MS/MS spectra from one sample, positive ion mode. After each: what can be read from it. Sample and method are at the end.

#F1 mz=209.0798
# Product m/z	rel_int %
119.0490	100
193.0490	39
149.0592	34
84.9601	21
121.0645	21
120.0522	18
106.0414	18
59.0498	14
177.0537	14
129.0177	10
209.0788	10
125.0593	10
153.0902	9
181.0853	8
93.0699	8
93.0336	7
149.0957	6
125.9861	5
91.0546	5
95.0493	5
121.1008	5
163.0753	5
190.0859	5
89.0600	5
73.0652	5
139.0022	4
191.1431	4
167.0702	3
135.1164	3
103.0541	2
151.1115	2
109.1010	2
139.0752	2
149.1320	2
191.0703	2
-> The ion is C11H13O4+. Confidence 0.99. RT 7.9 min.
Peak formulas, by exact mass: 59.0498 = C3H7O+ | 73.0652 = C4H9O+ | 89.0600 = C4H9O2+ | 91.0546 = C7H7+ | 93.0336 = C6H5O+ | 93.0699 = C7H9+ | 95.0493 = C6H7O+ | 106.0414 = C7H6O+• | 119.0490 = C8H7O+ (C3H6O3 lost) | 121.0645 = C8H9O+ (C3H4O3 lost) | 121.1008 = C9H13+ (C2O4 lost) | 125.0593 = C7H9O2+ (C4H4O2 lost) | 129.0177 = C5H5O4+ (C6H8 lost) | 149.0592 = C9H9O2+ (C2H4O2 lost) | 153.0902 = C9H13O2+ (C2O2 lost) | 163.0753 = C10H11O2+ (CH2O2 lost) | 177.0537 = C10H9O3+ (CH4O lost) | 181.0853 = C10H13O3+ (CO lost) | 193.0490 = C10H9O4+ (CH4 lost) | 209.0788 = precursor

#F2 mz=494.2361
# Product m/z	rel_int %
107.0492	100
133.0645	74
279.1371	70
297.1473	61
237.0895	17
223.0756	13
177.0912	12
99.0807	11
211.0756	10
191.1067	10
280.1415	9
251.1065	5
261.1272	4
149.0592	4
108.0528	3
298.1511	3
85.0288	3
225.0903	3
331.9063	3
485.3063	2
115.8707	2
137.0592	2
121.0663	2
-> Ion C25H36NO9+, likely [M+NH4]+ of C25H32O9; structure open. Confidence 0.99. RT 7.9 min.
Peak formulas, by exact mass: 99.0807 = C6H11O+ | 107.0492 = C7H7O+ | 133.0645 = C9H9O+ | 177.0912 = C11H13O2+ | 191.1067 = C12H15O2+ | 211.0756 = C14H11O2+ | 223.0756 = C15H11O2+ | 237.0895 = C16H13O2+ | 251.1065 = C17H15O2+ | 261.1272 = C19H17O+ | 297.1473 = C19H21O3+
Candidates for C25H32O9 [M+NH4]+, with the chance of each: O=C(CCc1ccc(O)cc1)CC(CCc1ccc(O)cc1)OC1OC(CO)C(O)C(O)C1O, p=0.30 | none of these, p=0.70

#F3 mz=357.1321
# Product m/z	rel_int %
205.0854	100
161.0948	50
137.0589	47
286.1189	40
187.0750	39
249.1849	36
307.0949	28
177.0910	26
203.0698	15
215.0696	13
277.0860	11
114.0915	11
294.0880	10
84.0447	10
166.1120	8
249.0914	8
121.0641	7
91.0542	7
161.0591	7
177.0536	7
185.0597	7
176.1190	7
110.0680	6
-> The ion is C20H21O6+. Confidence 0.94. RT 7.9 min.
Peak formulas, by exact mass: 91.0542 = C7H7+ | 121.0641 = C8H9O+ | 137.0589 = C8H9O2+ | 161.0591 = C10H9O2+ | 177.0536 = C10H9O3+ | 177.0910 = C11H13O2+ | 185.0597 = C12H9O2+ | 187.0750 = C12H11O2+ | 203.0698 = C12H11O3+ | 205.0854 = C12H13O3+ | 215.0696 = C13H11O3+ | 249.0914 = C17H13O2+ | 277.0860 = C18H13O3+ (C2H8O3 lost) | 286.1189 = C17H18O4+• | 294.0880 = C18H14O4+• | 307.0949 = C19H15O4+ (CH6O2 lost)
Candidates for C20H20O6 [M+H]+, with the chance of each: Pluviatilol, COc1cc(C2OCC3C(c4ccc5c(c4)OCO5)OCC23)ccc1O, p=0.17 | Conidendrin, COc1cc(C2c3cc(O)c(OC)cc3CC3C(=O)OCC32)ccc1O, p=0.14 | none of these, p=0.69

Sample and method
The study covers: Bacteria, Fungi
Acquired on: Q Exactive Plus
Study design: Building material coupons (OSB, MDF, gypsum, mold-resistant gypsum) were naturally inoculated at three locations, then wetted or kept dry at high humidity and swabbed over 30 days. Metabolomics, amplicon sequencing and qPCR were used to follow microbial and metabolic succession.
Material: building material coupon swab
Setting: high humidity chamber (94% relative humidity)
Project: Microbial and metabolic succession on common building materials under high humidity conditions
